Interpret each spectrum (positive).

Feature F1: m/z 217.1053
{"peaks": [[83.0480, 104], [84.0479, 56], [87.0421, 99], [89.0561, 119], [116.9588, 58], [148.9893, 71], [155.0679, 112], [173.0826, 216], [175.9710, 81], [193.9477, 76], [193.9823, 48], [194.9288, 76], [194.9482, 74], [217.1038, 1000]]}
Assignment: Unknown. Eluted at 1.3 min.

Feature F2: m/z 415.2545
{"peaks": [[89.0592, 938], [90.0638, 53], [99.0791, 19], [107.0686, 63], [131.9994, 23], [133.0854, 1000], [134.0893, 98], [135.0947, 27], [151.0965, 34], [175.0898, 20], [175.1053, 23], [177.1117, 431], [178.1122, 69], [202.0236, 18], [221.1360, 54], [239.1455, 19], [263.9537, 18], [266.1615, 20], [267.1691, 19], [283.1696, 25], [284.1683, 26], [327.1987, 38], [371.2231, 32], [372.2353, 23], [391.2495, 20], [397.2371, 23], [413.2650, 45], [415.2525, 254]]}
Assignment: Nonaethylene glycol, C18H38O10, [M+H]+, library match (level 2). SMILES OCCOCCOCCOCCOCCOCCOCCOCCOCCO. Belongs to Organooxygen compounds. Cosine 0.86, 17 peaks. Eluted at 0.9 min.
Fragment ions: 415.2525: precursor; 327.1987: C14H31O8+ (loss of C4H8O2); 177.1117: C8H17O4+; 133.0854: C6H13O3+; 89.0592: C4H9O2+

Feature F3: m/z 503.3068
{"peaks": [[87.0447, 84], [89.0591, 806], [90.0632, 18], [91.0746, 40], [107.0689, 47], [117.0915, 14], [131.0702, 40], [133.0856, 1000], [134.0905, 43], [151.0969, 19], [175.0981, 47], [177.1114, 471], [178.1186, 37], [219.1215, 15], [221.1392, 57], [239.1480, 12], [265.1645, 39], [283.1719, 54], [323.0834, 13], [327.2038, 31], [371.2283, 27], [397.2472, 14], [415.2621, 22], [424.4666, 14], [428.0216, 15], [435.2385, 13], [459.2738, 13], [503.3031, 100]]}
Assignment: Neutral formula C22H46O12 ([M+H]+); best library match undecaethylene glycol, SMILES OCCOCCOCCOCCOCCOCCOCCOCCOCCOCCOCCO. Belongs to Organooxygen compounds. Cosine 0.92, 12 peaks. Eluted at 2.0 min.
Fragment ions: 503.3031: precursor; 265.1645: C12H25O6+; 239.1480: C10H23O6+; 221.1392: C10H21O5+; 177.1114: C8H17O4+; 133.0856: C6H13O3+; 131.0702: C6H11O3+; 117.0915: C6H13O2+; 89.0591: C4H9O2+; 87.0447: C4H7O2+

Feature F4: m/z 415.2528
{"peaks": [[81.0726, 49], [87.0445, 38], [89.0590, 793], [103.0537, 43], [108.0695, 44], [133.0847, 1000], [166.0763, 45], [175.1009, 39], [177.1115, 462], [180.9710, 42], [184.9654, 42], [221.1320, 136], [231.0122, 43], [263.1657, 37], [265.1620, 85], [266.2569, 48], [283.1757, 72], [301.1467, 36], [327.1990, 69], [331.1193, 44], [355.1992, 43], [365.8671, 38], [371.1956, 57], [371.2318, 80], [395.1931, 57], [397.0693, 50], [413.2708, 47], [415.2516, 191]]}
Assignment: Formula C18H38O10, ion [M+H]+. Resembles Nonaethylene glycol (OCCOCCOCCOCCOCCOCCOCCOCCOCCO) but not peak for peak; possibly an isomer. Compound class: Organic oxygen compounds > Organooxygen compounds. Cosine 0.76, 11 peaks. Eluted at 0.7 min.
Fragment ions: 415.2516: precursor; 327.1990: C14H31O8+ (loss of C4H8O2); 283.1757: C12H27O7+; 177.1115: C8H17O4+; 133.0847: C6H13O3+; 89.0590: C4H9O2+; 87.0445: C4H7O2+

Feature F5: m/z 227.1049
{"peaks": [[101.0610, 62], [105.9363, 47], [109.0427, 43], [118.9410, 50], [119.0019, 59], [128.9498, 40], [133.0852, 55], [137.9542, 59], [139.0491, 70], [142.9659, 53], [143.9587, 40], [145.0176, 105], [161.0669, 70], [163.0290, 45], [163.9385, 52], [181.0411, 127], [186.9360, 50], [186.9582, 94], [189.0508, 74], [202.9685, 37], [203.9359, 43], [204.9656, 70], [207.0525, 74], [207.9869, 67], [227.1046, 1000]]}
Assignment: No confident match or formula. Eluted at 1.0 min.

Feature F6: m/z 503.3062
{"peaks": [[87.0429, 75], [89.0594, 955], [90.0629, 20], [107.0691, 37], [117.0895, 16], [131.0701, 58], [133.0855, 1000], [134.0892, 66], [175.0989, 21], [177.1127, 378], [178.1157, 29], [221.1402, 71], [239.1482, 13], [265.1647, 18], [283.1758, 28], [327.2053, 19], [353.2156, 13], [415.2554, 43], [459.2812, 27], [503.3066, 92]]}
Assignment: Neutral formula C22H46O12 ([M+H]+); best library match undecaethylene glycol, SMILES OCCOCCOCCOCCOCCOCCOCCOCCOCCOCCOCCO. Class: Organic oxygen compounds / Organooxygen compounds. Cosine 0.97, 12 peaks. Eluted at 2.0 min.
Fragment ions: 503.3066: precursor; 459.2812: C20H43O11+ (loss of C2H4O); 283.1758: C12H27O7+; 265.1647: C12H25O6+; 239.1482: C10H23O6+; 177.1127: C8H17O4+; 133.0855: C6H13O3+; 131.0701: C6H11O3+; 107.0691: C4H11O3+; 89.0594: C4H9O2+; 87.0429: C4H7O2+

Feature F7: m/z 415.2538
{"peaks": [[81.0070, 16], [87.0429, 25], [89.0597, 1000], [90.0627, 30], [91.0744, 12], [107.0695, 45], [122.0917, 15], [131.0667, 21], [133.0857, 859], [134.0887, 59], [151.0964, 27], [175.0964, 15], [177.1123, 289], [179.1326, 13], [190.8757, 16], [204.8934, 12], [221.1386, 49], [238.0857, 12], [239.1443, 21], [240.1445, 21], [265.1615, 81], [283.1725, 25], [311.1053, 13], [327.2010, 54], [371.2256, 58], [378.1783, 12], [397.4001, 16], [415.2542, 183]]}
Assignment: C18H38O10, seen as [M+H]+. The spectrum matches Nonaethylene glycol, O(CCOCCOCCOCCO)CCOCCOCCOCCOCCO (MSI level 2). Compound class: Organic oxygen compounds / Organooxygen compounds. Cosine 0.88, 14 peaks. Eluted at 0.9 min.
Fragment ions: 415.2542: precursor; 371.2256: C16H35O9+ (loss of C2H4O); 327.2010: C14H31O8+ (loss of C4H8O2); 221.1386: C10H21O5+; 177.1123: C8H17O4+; 175.0964: C8H15O4+; 133.0857: C6H13O3+; 107.0695: C4H11O3+; 91.0744: C4H11O2+; 89.0597: C4H9O2+; 87.0429: C4H7O2+

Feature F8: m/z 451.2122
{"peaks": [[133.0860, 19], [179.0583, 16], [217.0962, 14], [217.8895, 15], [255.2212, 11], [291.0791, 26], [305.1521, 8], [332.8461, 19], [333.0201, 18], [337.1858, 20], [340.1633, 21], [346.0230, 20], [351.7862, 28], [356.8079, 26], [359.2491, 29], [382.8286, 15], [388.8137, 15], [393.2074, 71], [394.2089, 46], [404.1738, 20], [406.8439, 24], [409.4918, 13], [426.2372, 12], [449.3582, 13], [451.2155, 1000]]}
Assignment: No annotation. Eluted at 0.9 min.

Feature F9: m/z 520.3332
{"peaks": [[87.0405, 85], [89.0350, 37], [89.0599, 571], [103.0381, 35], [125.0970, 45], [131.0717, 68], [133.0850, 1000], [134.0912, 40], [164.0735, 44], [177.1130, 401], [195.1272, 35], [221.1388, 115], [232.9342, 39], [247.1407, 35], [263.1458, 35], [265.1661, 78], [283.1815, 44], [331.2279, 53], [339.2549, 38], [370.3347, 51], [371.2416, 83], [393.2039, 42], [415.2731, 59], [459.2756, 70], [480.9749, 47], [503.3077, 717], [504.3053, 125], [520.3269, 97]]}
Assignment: Best structure, with high confidence: undecaethylene glycol, OCCOCCOCCOCCOCCOCCOCCOCCOCCOCCOCCO (C22H46O12, [M+NH4]+). Likely class: Organooxygen compounds. Eluted at 1.9 min.
Fragment ions: 520.3269: precursor; 503.3077: C22H47O12+ (loss of NH3); 371.2416: C20H35O6+; 221.1388: C10H21O5+; 177.1130: C8H17O4+; 133.0850: C6H13O3+; 89.0599: C4H9O2+
Chance of each structure for C22H46O12 [M+NH4]+: undecaethylene glycol, OCCOCCOCCOCCOCCOCCOCCOCCOCCOCCOCCO: 91%; something else: 9%

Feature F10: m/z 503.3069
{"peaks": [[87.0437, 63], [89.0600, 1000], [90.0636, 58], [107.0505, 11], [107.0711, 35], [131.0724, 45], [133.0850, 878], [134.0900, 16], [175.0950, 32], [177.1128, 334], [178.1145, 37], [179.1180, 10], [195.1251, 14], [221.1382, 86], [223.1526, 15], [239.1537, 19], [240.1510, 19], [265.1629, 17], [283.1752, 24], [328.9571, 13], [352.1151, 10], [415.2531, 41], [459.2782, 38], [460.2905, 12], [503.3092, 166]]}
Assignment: [M+H]+ of undecaethylene glycol (C22H46O12); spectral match. OCCOCCOCCOCCOCCOCCOCCOCCOCCOCCOCCO. Class: Organooxygen compounds. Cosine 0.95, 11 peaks. Eluted at 2.0 min.
Fragment ions: 503.3092: precursor; 283.1752: C12H27O7+; 265.1629: C12H25O6+; 221.1382: C10H21O5+; 177.1128: C8H17O4+; 133.0850: C6H13O3+; 107.0711: C4H11O3+; 89.0600: C4H9O2+; 87.0437: C4H7O2+

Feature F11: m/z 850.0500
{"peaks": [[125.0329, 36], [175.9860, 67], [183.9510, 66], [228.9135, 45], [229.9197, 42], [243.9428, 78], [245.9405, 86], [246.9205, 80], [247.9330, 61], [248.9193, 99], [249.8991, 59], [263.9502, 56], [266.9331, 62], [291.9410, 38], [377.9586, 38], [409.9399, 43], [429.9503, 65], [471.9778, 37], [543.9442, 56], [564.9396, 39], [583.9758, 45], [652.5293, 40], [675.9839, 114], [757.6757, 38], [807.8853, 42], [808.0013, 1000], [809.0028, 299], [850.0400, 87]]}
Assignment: Unassigned. Eluted at 1.6 min.

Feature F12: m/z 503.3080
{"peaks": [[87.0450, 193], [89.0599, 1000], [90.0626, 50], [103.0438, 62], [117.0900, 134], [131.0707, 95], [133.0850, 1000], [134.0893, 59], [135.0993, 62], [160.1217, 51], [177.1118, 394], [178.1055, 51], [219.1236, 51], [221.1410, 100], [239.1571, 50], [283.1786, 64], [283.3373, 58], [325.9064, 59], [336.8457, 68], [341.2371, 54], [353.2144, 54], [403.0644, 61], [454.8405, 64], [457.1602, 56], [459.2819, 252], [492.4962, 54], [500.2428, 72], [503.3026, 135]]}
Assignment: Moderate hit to undecaethylene glycol, OCCOCCOCCOCCOCCOCCOCCOCCOCCOCCOCCO; C22H46O12 as [M+H]+. The formula is firmer than the structure. Belongs to Organooxygen compounds. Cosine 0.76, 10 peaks. Eluted at 1.4 min.
Fragment ions: 503.3026: precursor; 459.2819: C20H43O11+ (loss of C2H4O); 177.1118: C8H17O4+; 133.0850: C6H13O3+; 131.0707: C6H11O3+; 117.0900: C6H13O2+; 89.0599: C4H9O2+; 87.0450: C4H7O2+

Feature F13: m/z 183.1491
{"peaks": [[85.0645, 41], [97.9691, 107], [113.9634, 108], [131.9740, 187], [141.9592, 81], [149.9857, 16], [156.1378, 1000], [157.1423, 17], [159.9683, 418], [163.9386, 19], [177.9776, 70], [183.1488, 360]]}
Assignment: Ion C10H19N2O+, likely [M+H]+ of C10H18N2O; structure open. Eluted at 1.7 min.
Fragment ions: 183.1488: precursor; 156.1378: C9H18NO+ (loss of HCN); 85.0645: C5H9O+ (loss of C5H10N2)

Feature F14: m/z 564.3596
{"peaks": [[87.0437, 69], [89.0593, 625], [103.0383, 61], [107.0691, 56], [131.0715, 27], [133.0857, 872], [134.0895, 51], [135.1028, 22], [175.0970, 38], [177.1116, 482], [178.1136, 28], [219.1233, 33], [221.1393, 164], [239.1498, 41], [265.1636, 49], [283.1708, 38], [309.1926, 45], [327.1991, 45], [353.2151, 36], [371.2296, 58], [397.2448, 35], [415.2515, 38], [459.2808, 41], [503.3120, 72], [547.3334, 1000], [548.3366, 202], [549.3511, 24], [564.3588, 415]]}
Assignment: C24H50O13, [M+NH4]+: dodecaethylene glycol or an isomer (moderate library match). OCCOCCOCCOCCOCCOCCOCCOCCOCCOCCOCCOCCO. Compound class: Organic oxygen compounds / Organooxygen compounds. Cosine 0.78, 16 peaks. Eluted at 2.2 min.
Fragment ions: 564.3588: precursor; 547.3334: C24H51O13+ (loss of NH3); 265.1636: C12H25O6+; 221.1393: C10H21O5+; 177.1116: C8H17O4+; 175.0970: C8H15O4+; 133.0857: C6H13O3+; 89.0593: C4H9O2+; 87.0437: C4H7O2+

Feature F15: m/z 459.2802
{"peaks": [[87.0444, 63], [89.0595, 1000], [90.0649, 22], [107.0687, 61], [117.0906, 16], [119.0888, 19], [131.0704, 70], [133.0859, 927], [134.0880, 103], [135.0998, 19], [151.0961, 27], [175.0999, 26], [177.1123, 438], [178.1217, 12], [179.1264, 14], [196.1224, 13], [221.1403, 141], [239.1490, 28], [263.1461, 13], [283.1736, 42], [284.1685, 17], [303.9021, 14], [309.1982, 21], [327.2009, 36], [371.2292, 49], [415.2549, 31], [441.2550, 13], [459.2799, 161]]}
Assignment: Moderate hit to decaethylene glycol, OCCOCCOCCOCCOCCOCCOCCOCCOCCOCCO; C20H42O11 as [M+H]+. The formula is firmer than the structure. Belongs to Organic oxygen compounds > Organooxygen compounds. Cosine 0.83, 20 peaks. Eluted at 1.2 min.
Fragment ions: 459.2799: precursor; 415.2549: C18H39O10+ (loss of C2H4O); 371.2292: C16H35O9+ (loss of C4H8O2); 327.2009: C14H31O8+; 283.1736: C12H27O7+; 239.1490: C10H23O6+; 179.1264: C8H19O4+; 177.1123: C8H17O4+; 133.0859: C6H13O3+; 131.0704: C6H11O3+; 117.0906: C6H13O2+; 89.0595: C4H9O2+; 87.0444: C4H7O2+

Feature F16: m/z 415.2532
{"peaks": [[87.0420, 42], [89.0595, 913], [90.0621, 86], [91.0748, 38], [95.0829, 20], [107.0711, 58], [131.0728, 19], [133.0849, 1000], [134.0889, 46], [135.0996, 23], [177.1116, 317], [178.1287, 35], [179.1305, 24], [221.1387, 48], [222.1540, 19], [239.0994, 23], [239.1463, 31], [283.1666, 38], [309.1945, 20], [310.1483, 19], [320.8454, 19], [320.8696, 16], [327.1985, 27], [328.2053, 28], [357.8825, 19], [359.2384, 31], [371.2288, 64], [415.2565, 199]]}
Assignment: Tentative: Nonaethylene glycol (C18H38O10, [M+H]+), OCCOCCOCCOCCOCCOCCOCCOCCOCCO, or a close isomer. Compound class: Organic oxygen compounds / Organooxygen compounds. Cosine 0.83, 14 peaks. Eluted at 0.9 min.
Fragment ions: 415.2565: precursor; 371.2288: C16H35O9+ (loss of C2H4O); 221.1387: C10H21O5+; 177.1116: C8H17O4+; 133.0849: C6H13O3+; 107.0711: C4H11O3+; 91.0748: C4H11O2+; 89.0595: C4H9O2+

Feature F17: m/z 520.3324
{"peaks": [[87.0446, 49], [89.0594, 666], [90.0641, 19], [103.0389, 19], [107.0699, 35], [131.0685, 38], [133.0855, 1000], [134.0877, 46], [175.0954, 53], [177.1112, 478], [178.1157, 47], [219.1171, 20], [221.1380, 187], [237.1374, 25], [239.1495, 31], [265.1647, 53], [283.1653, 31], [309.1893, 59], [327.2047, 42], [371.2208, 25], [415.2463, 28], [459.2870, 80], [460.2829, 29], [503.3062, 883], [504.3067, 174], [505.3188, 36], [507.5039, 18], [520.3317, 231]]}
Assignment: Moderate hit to undecaethylene glycol, OCCOCCOCCOCCOCCOCCOCCOCCOCCOCCOCCO; C22H46O12 as [M+NH4]+. The formula is firmer than the structure. Compound class: Organooxygen compounds. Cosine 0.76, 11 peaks. Eluted at 2.0 min.
Fragment ions: 520.3317: precursor; 503.3062: C22H47O12+ (loss of NH3); 221.1380: C10H21O5+; 177.1112: C8H17O4+; 175.0954: C8H15O4+; 133.0855: C6H13O3+; 89.0594: C4H9O2+; 87.0446: C4H7O2+

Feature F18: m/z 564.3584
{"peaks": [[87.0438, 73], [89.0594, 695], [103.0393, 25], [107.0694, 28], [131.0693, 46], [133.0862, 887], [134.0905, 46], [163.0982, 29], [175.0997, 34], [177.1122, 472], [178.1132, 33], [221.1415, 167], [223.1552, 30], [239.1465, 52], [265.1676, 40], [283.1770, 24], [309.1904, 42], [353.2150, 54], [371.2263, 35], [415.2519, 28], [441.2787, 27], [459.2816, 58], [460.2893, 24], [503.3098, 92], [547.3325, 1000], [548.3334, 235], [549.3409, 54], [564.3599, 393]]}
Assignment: Formula C24H50O13, ion [M+NH4]+. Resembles dodecaethylene glycol (OCCOCCOCCOCCOCCOCCOCCOCCOCCOCCOCCOCCO) but not peak for peak; possibly an isomer. Class: Organic oxygen compounds / Organooxygen compounds. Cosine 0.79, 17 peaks. Eluted at 2.2 min.
Fragment ions: 564.3599: precursor; 547.3325: C24H51O13+ (loss of NH3); 309.1904: C14H29O7+; 221.1415: C13H19NO2+•; 177.1122: C8H17O4+; 133.0862: C6H13O3+; 131.0693: C6H11O3+; 89.0594: C4H9O2+; 87.0438: C4H7O2+

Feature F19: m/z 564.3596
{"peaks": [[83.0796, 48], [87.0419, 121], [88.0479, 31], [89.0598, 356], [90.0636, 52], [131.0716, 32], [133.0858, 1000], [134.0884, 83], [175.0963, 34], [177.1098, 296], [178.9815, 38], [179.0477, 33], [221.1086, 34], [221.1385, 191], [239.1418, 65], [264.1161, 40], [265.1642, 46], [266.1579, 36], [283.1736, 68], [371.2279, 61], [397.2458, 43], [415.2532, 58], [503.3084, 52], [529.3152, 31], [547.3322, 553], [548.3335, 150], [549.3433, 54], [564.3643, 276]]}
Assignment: Formula C24H50O13, ion [M+NH4]+. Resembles dodecaethylene glycol (OCCOCCOCCOCCOCCOCCOCCOCCOCCOCCOCCOCCO) but not peak for peak; possibly an isomer. Compound class: Organic oxygen compounds > Organooxygen compounds. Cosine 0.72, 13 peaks. Eluted at 2.1 min.
Fragment ions: 564.3643: precursor; 547.3322: C24H51O13+ (loss of NH3); 265.1642: C12H25O6+; 221.1385: C10H21O5+; 175.0963: C8H15O4+; 133.0858: C6H13O3+; 89.0598: C4H9O2+

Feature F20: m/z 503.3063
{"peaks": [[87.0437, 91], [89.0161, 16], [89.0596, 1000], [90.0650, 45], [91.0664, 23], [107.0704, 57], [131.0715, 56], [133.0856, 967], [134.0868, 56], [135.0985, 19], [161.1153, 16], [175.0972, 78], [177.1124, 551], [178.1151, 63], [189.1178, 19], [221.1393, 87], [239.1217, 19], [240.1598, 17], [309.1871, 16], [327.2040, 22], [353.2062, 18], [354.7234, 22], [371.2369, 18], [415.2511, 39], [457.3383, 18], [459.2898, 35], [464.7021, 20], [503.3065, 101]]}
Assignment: Level 2: undecaethylene glycol | C22H46O12 | [M+H]+ | OCCOCCOCCOCCOCCOCCOCCOCCOCCOCCOCCO. Belongs to Organic oxygen compounds > Organooxygen compounds. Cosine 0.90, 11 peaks. Eluted at 1.9 min.
Fragment ions: 503.3065: precursor; 221.1393: C10H21O5+; 177.1124: C8H17O4+; 175.0972: C8H15O4+; 133.0856: C6H13O3+; 107.0704: C4H11O3+; 89.0596: C4H9O2+; 87.0437: C4H7O2+

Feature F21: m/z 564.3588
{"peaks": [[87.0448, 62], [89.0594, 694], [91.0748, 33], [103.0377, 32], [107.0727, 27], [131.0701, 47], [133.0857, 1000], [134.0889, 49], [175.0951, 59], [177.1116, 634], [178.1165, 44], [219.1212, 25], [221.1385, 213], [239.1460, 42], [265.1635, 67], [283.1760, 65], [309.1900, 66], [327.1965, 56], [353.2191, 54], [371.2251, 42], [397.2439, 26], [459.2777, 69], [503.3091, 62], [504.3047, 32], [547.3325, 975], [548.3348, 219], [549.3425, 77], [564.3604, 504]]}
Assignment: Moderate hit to dodecaethylene glycol, OCCOCCOCCOCCOCCOCCOCCOCCOCCOCCOCCOCCO; C24H50O13 as [M+NH4]+. The formula is firmer than the structure. (Organooxygen compounds). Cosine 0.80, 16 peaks. Eluted at 2.2 min.
Fragment ions: 564.3604: precursor; 547.3325: C24H51O13+ (loss of NH3); 309.1900: C14H29O7+; 265.1635: C12H25O6+; 221.1385: C10H21O5+; 177.1116: C8H17O4+; 175.0951: C8H15O4+; 133.0857: C6H13O3+; 131.0701: C6H11O3+; 91.0748: C4H11O2+; 89.0594: C4H9O2+; 87.0448: C4H7O2+

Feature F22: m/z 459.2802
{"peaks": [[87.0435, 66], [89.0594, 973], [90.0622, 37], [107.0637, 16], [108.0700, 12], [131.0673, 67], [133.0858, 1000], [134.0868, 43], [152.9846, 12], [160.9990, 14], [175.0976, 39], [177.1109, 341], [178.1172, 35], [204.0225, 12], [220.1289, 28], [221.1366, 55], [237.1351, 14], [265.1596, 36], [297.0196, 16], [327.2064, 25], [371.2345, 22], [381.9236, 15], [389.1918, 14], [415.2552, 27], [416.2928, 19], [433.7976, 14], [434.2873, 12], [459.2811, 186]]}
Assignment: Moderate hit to decaethylene glycol, OCCOCCOCCOCCOCCOCCOCCOCCOCCOCCO; C20H42O11 as [M+H]+. The formula is firmer than the structure. Belongs to Organic oxygen compounds > Organooxygen compounds. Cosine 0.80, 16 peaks. Eluted at 1.2 min.
Fragment ions: 459.2811: precursor; 415.2552: C18H39O10+ (loss of C2H4O); 221.1366: C10H21O5+; 177.1109: C8H17O4+; 133.0858: C6H13O3+; 89.0594: C4H9O2+; 87.0435: C4H7O2+

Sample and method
Species: Homo sapiens
Mass spectrometer: maXis
Preparation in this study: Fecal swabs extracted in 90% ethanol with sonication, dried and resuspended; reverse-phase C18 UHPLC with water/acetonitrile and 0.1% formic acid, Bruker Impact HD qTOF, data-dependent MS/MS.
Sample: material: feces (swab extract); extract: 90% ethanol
Dataset: AMG 500 09202016
Keywords: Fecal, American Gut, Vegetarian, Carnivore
